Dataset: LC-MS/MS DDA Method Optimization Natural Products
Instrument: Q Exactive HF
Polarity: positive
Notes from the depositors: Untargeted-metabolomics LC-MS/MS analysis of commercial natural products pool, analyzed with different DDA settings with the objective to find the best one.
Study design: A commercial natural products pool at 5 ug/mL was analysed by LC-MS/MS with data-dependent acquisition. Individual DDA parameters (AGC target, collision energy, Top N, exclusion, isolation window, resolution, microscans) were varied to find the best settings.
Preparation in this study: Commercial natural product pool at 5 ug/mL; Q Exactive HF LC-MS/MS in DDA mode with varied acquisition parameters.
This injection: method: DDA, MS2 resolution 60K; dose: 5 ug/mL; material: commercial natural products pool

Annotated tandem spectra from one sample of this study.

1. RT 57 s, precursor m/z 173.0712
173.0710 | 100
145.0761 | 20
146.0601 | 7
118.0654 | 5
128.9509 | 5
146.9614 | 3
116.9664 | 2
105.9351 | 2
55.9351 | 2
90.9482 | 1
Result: The ion is C10H9N2O+. May be an in-source fragment.
Annotated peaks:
- 118.0654 C8H8N+ (loss of C2HNO)
- 145.0761 C9H9N2+ (loss of CO)
- 146.0601 C9H8NO+ (loss of HCN)
- 173.0710 precursor

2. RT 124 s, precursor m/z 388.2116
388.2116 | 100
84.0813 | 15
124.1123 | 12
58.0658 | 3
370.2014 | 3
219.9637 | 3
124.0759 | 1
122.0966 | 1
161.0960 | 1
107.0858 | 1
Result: The ion is C22H30NO5+.
Annotated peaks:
- 58.0658 C3H8N+
- 84.0813 C5H10N+
- 107.0858 C8H11+
- 122.0966 C8H12N+
- 124.0759 C7H10NO+
- 124.1123 C8H14N+
- 161.0960 C11H13O+
- 370.2014 C22H28NO4+ (loss of H2O)
- 388.2116 precursor

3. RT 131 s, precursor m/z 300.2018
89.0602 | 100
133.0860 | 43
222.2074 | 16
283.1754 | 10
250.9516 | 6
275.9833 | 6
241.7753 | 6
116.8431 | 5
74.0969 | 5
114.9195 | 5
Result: C12H26O7, seen as [M+NH4]+; assigned to Hexaethylene glycol, OCCOCCOCCOCCOCCOCCO.
Possible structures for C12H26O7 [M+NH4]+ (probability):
- Hexaethylene glycol, OCCOCCOCCOCCOCCOCCO, p=0.92
- something else, p=0.08
Annotated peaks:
- 89.0602 C4H9O2+ (piece *CCOCCO)
- 133.0860 C6H13O3+ (piece *CCOCCOCCO)
- 283.1754 C12H27O7+ (loss of NH3)

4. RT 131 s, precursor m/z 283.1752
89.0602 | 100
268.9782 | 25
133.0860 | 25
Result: C12H26O7, seen as [M+H]+; assigned to Hexaethylene glycol, OCCOCCOCCOCCOCCOCCO.
Possible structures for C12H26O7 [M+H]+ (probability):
- Hexaethylene glycol, OCCOCCOCCOCCOCCOCCO, p=0.90
- something else, p=0.10
Annotated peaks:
- 89.0602 C4H9O2+ (piece *CCOCCO)
- 133.0860 C6H13O3+ (piece *CCOCCOCCO)

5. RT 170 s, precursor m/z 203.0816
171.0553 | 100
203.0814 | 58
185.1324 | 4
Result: The ion is C11H11N2O2+.
Annotated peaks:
- 171.0553 C10H7N2O+ (loss of CH4O)
- 203.0814 precursor

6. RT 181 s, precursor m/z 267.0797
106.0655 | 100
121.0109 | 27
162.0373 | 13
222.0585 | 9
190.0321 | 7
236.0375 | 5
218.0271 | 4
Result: Ion C12H15N2O3S+, likely [M+H]+ of C12H14N2O3S; structure open.
Annotated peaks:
- 106.0655 C7H8N+
- 121.0109 C7H5S+
- 162.0373 C9H8NS+
- 190.0321 C10H8NOS+ (loss of C2H7NO2)
- 218.0271 C11H8NO2S+ (loss of CH7NO)
- 222.0585 C11H12NO2S+ (loss of CH3NO)
- 236.0375 C11H10NO3S+ (loss of CH5N)

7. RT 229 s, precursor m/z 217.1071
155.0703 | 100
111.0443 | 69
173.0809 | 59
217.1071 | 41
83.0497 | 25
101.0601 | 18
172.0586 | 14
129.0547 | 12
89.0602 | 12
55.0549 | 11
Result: The ion is C10H17O5+.
Annotated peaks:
- 55.0549 C4H7+
- 83.0497 C5H7O+
- 89.0602 C4H9O2+
- 101.0601 C5H9O2+
- 111.0443 C6H7O2+
- 129.0547 C6H9O3+ (loss of C4H8O2)
- 155.0703 C8H11O3+ (loss of C2H6O2)
- 173.0809 C8H13O4+ (loss of C2H4O)
- 217.1071 precursor

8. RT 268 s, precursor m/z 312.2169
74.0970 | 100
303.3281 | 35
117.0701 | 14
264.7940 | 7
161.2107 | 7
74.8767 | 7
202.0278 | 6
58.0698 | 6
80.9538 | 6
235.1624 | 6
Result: The ion is C17H30NO4+.
Annotated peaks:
- 74.0970 C4H12N+
- 117.0701 C9H9+
